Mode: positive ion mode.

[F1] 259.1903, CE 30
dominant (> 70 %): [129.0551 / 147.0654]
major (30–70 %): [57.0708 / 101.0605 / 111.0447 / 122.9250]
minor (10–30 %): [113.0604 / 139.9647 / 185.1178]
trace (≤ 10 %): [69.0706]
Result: Likely formula C14H26O4 ([M+H]+, ion C14H27O4+). Class: Fatty Acyls. (p = 0.98). RT 33.4 min.
Ranked candidates for C14H26O4 [M+H]+: 0.49 Diisobutyl adipate, CC(C)COC(=O)CCCCC(=O)OCC(C)C | 0.13 dibutyladipate, CCCCOC(=O)CCCCC(=O)OCCCC | 0.38 none of these
Fragment ions: 57.0708: C4H9+ | 69.0706: C5H9+ | 101.0605: C5H9O2+ | 111.0447: C6H7O2+ | 113.0604: C6H9O2+ | 129.0551: C6H9O3+ | 147.0654: C6H11O4+ | 185.1178: C10H17O3+

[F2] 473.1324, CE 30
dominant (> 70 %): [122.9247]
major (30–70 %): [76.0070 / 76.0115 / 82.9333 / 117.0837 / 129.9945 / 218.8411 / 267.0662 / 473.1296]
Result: Not annotated. RT 34.5 min.

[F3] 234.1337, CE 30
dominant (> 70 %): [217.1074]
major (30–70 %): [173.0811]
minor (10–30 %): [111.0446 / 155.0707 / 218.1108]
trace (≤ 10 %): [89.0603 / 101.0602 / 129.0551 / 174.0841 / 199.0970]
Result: Composition C10H20NO5+; not identified further. (p = 1.00). RT 34.0 min.
Fragment ions: 89.0603: C4H9O2+ | 101.0602: C5H9O2+ | 111.0446: C6H7O2+ | 129.0551: C6H9O3+ | 155.0707: C8H11O3+ | 173.0811: C8H13O4+ | 199.0970: C10H15O4+ | 217.1074: C10H17O5+

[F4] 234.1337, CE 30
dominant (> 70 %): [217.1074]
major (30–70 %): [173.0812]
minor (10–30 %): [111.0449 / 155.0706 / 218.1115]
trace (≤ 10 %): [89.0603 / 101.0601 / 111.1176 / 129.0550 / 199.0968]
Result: Composition C10H20NO5+; not identified further. (p = 1.00). RT 33.5 min.
Fragment ions: 89.0603: C4H9O2+ | 101.0601: C5H9O2+ | 111.0449: C6H7O2+ | 129.0550: C6H9O3+ | 155.0706: C8H11O3+ | 173.0812: C8H13O4+ | 199.0968: C10H15O4+ | 217.1074: C10H17O5+

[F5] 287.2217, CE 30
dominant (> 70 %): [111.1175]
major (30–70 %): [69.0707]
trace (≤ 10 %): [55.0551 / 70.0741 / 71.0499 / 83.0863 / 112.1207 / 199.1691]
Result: C16H30O4, seen as [M+H]+; assigned to 2,2,4-Trimethyl-1,3-pentadienol diisobutyrate, CC(C)C(=O)OCC(C)(C)C(OC(=O)C(C)C)C(C)C. Class: Carboxylic acids and derivatives. (p = 0.93). RT 34.6 min.
Ranked candidates for C16H30O4 [M+H]+: 0.93 2,2,4-Trimethyl-1,3-pentadienol diisobutyrate, CC(C)C(=O)OCC(C)(C)C(OC(=O)C(C)C)C(C)C | 0.07 none of these
Fragment ions: 69.0707: C5H9+ | 111.1175: C8H15+

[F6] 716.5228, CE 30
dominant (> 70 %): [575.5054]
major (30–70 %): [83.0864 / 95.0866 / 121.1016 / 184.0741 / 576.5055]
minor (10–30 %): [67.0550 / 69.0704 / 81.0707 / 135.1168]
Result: Composition C39H75NO8P+; not identified further. (p = 1.00). RT 33.5 min.
Fragment ions: 67.0550: C5H7+ | 69.0704: C5H9+ | 81.0707: C6H9+ | 83.0864: C6H11+ | 95.0866: C7H11+ | 121.1016: C9H13+ | 135.1168: C10H15+ | 184.0741: C5H15NO4P+ | 575.5054: C37H67O4+

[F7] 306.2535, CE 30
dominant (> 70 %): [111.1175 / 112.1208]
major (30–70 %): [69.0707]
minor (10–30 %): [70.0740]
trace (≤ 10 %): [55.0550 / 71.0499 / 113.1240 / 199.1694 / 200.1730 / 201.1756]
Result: Unassigned. RT 34.6 min.

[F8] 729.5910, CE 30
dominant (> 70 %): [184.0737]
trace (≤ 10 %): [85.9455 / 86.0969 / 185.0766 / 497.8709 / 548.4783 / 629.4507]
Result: [M+H]+ of SM 36:2;O2, C41H81N2O6P (rule-based lipid annotation). RT 33.5 min.
Fragment ions: 86.0969: C5H12N+ | 184.0737: C5H15NO4P+

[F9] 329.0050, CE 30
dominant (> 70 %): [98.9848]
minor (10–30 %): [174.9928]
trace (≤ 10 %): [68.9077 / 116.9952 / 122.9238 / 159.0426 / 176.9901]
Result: Unknown. RT 34.7 min.

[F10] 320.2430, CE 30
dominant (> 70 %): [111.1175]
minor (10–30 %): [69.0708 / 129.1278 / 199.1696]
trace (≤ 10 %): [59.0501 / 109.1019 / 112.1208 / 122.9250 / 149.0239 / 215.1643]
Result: Likely formula C16H30O5 ([M+NH4]+, ion C16H34NO5+). (p = 0.95). RT 34.2 min.
Fragment ions: 69.0708: C5H9+ | 111.1175: C8H15+ | 129.1278: C8H17O+ | 199.1696: C12H23O2+

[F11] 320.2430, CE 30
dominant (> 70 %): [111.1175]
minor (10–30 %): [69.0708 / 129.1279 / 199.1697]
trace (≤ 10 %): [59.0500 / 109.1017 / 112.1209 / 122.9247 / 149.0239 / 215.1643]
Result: Likely formula C16H30O5 ([M+NH4]+, ion C16H34NO5+). (p = 0.96). RT 33.9 min.
Fragment ions: 69.0708: C5H9+ | 109.1017: C8H13+ | 111.1175: C8H15+ | 129.1279: C8H17O+ | 199.1697: C12H23O2+

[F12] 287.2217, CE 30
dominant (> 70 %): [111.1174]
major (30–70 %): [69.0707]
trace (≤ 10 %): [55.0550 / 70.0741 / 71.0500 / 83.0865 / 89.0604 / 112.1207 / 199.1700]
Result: Putatively 2,2,4-Trimethyl-1,3-pentadienol diisobutyrate (C16H30O4, [M+H]+): CC(C)C(=O)OCC(C)(C)C(OC(=O)C(C)C)C(C)C. RT 33.8 min.
Fragment ions: 55.0550: C4H7+ | 69.0707: C5H9+ | 71.0500: C4H7O+ (*C(=O)C(C)C) | 111.1174: C8H15+

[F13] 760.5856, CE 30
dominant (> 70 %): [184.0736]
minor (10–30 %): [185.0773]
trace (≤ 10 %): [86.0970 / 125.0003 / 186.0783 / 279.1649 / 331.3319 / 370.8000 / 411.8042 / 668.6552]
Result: Level 3: PC 34:1 | C42H82NO8P | [M+H]+. Only the total of carbons and double bonds is known. RT 34.6 min.
Fragment ions: 86.0970: C5H12N+ | 184.0736: C5H15NO4P+

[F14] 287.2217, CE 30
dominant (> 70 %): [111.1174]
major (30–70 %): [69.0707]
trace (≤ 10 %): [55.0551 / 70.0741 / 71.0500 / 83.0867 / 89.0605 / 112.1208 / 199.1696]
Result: 2,2,4-Trimethyl-1,3-pentadienol diisobutyrate, C16H30O4, [M+H]+, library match (level 2). SMILES CC(C)C(=O)OCC(C)(C)C(OC(=O)C(C)C)C(C)C. Belongs to Organic acids and derivatives > Carboxylic acids and derivatives. RT 33.2 min.
Fragment ions: 55.0551: C4H7+ | 69.0707: C5H9+ | 71.0500: C4H7O+ (*C(=O)C(C)C) | 111.1174: C8H15+

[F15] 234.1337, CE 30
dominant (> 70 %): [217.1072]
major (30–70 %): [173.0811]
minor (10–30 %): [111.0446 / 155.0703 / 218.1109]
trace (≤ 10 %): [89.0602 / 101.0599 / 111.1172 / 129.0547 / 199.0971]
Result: Composition C10H20NO5+; not identified further. (p = 1.00). RT 34.6 min.
Fragment ions: 89.0602: C4H9O2+ | 101.0599: C5H9O2+ | 111.0446: C6H7O2+ | 129.0547: C6H9O3+ | 155.0703: C8H11O3+ | 173.0811: C8H13O4+ | 199.0971: C10H15O4+ | 217.1072: C10H17O5+

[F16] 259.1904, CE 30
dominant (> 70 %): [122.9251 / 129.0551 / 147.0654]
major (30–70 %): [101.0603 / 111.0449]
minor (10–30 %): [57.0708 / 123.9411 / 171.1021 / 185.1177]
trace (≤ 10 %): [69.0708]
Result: Likely formula C14H26O4 ([M+H]+, ion C14H27O4+). Class: Fatty Acyls. (p = 0.97). RT 33.7 min.
Ranked candidates for C14H26O4 [M+H]+: 0.49 Diisobutyl adipate, CC(C)COC(=O)CCCCC(=O)OCC(C)C | 0.13 dibutyladipate, CCCCOC(=O)CCCCC(=O)OCCCC | 0.38 none of these
Fragment ions: 57.0708: C4H9+ | 69.0708: C5H9+ | 101.0603: C5H9O2+ | 111.0449: C6H7O2+ | 129.0551: C6H9O3+ | 147.0654: C6H11O4+ | 171.1021: C9H15O3+ | 185.1177: C10H17O3+

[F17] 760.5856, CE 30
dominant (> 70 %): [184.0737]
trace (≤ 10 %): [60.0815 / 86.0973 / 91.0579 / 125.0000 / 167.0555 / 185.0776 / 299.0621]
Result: [M+H]+ of PC 34:1, C42H82NO8P (rule-based lipid annotation). Only the total of carbons and double bonds is known. RT 34.9 min.
Fragment ions: 86.0973: C5H12N+ | 184.0737: C5H15NO4P+

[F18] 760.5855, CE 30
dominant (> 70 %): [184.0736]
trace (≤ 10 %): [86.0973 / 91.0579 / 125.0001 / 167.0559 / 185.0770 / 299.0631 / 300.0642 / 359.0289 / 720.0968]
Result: Lipid: PC 34:1 (C42H82NO8P, [M+H]+). Sum composition; the individual chains are not resolved. RT 34.3 min.
Fragment ions: 86.0973: C5H12N+ | 184.0736: C5H15NO4P+

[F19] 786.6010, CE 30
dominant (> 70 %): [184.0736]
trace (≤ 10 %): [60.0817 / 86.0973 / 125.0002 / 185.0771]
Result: phosphatidylcholine; PC 36:2; C44H84NO8P; [M+H]+. Only the total of carbons and double bonds is known. RT 34.9 min.
Fragment ions: 86.0973: C5H12N+ | 184.0736: C5H15NO4P+

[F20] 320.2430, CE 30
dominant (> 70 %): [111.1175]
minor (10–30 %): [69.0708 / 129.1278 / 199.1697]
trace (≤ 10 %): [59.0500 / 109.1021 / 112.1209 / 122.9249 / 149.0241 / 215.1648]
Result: Likely formula C16H30O5 ([M+NH4]+, ion C16H34NO5+). (p = 0.95). RT 34.8 min.
Fragment ions: 69.0708: C5H9+ | 111.1175: C8H15+ | 129.1278: C8H17O+ | 199.1697: C12H23O2+ | 215.1648: C12H23O3+

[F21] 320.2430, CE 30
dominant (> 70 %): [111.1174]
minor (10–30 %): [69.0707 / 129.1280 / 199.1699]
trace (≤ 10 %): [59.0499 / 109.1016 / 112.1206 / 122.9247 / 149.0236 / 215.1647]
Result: Likely formula C16H30O5 ([M+NH4]+, ion C16H34NO5+). (p = 0.95). RT 33.4 min.
Fragment ions: 69.0707: C5H9+ | 111.1174: C8H15+ | 129.1280: C8H17O+ | 199.1699: C12H23O2+

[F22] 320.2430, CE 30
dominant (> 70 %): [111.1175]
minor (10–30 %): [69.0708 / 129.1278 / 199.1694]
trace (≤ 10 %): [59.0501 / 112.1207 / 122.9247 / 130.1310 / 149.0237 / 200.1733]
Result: Likely formula C16H30O5 ([M+NH4]+, ion C16H34NO5+). (p = 0.95). RT 33.6 min.
Fragment ions: 59.0501: C3H7O+ | 69.0708: C5H9+ | 111.1175: C8H15+ | 129.1278: C8H17O+ | 199.1694: C12H23O2+

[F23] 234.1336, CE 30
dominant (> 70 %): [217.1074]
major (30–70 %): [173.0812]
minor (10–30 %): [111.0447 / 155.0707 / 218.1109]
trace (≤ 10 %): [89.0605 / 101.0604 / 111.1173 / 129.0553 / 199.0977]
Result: Composition C10H20NO5+; not identified further. (p = 1.00). RT 33.2 min.
Fragment ions: 89.0605: C4H9O2+ | 101.0604: C5H9O2+ | 111.0447: C6H7O2+ | 129.0553: C6H9O3+ | 155.0707: C8H11O3+ | 173.0812: C8H13O4+ | 199.0977: C10H15O4+ | 217.1074: C10H17O5+

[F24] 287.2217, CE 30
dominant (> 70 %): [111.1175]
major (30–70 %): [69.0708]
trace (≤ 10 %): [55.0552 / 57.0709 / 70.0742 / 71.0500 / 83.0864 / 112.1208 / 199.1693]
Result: C16H30O4, seen as [M+H]+; assigned to 2,2,4-Trimethyl-1,3-pentadienol diisobutyrate, CC(C)C(=O)OCC(C)(C)C(OC(=O)C(C)C)C(C)C. (p = 0.93). RT 34.1 min.
Ranked candidates for C16H30O4 [M+H]+: 0.93 2,2,4-Trimethyl-1,3-pentadienol diisobutyrate, CC(C)C(=O)OCC(C)(C)C(OC(=O)C(C)C)C(C)C | 0.07 none of these
Fragment ions: 69.0708: C5H9+ | 111.1175: C8H15+

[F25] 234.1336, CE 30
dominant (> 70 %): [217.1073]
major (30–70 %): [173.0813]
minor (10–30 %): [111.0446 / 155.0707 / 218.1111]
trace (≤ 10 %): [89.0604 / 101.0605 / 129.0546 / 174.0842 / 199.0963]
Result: Composition C10H20NO5+; not identified further. (p = 1.00). RT 33.8 min.
Fragment ions: 89.0604: C4H9O2+ | 101.0605: C5H9O2+ | 111.0446: C6H7O2+ | 129.0546: C6H9O3+ | 155.0707: C8H11O3+ | 173.0813: C8H13O4+ | 199.0963: C10H15O4+ | 217.1073: C10H17O5+

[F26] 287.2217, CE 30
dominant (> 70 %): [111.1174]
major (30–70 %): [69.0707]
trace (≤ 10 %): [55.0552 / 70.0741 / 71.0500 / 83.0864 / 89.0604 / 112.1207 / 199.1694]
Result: Neutral formula C16H30O4 ([M+H]+); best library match 2,2,4-Trimethyl-1,3-pentadienol diisobutyrate, SMILES CC(C)C(=O)OCC(C)(C)C(OC(=O)C(C)C)C(C)C. Belongs to Organic acids and derivatives / Carboxylic acids and derivatives. RT 34.4 min.
Fragment ions: 55.0552: C4H7+ | 69.0707: C5H9+ | 71.0500: C4H7O+ (*C(=O)C(C)C) | 111.1174: C8H15+

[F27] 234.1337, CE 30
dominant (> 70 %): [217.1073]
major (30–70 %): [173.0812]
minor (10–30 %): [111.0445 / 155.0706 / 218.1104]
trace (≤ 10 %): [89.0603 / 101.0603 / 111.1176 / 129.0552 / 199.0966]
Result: Composition C10H20NO5+; not identified further. (p = 1.00). RT 34.3 min.
Fragment ions: 89.0603: C4H9O2+ | 101.0603: C5H9O2+ | 111.0445: C6H7O2+ | 111.1176: C8H15+ | 129.0552: C6H9O3+ | 155.0706: C8H11O3+ | 173.0812: C8H13O4+ | 199.0966: C10H15O4+ | 217.1073: C10H17O5+

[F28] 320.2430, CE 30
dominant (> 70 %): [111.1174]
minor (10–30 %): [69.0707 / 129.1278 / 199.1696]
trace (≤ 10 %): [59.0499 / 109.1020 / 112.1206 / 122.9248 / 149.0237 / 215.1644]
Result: Likely formula C16H30O5 ([M+NH4]+, ion C16H34NO5+). (p = 0.96). RT 34.5 min.
Fragment ions: 69.0707: C5H9+ | 111.1174: C8H15+ | 129.1278: C8H17O+ | 199.1696: C12H23O2+

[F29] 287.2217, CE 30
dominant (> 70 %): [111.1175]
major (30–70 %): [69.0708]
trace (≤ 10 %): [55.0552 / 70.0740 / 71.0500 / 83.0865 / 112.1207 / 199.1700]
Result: C16H30O4, seen as [M+H]+; assigned to 2,2,4-Trimethyl-1,3-pentadienol diisobutyrate, CC(C)C(=O)OCC(C)(C)C(OC(=O)C(C)C)C(C)C. Class: Carboxylic acids and derivatives. (p = 0.93). RT 33.5 min.
Ranked candidates for C16H30O4 [M+H]+: 0.93 2,2,4-Trimethyl-1,3-pentadienol diisobutyrate, CC(C)C(=O)OCC(C)(C)C(OC(=O)C(C)C)C(C)C | 0.07 none of these
Fragment ions: 69.0708: C5H9+ | 111.1175: C8H15+

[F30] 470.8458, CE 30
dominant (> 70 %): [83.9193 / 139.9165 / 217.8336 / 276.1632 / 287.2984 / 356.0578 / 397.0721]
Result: No annotation. RT 34.2 min.

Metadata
Species named by the depositors: Reticulitermes speratus
Acquired on: Q Exactive
This injection: tissue: Queen food; isolate: QF_MT548; organism: Reticulitermes speratus
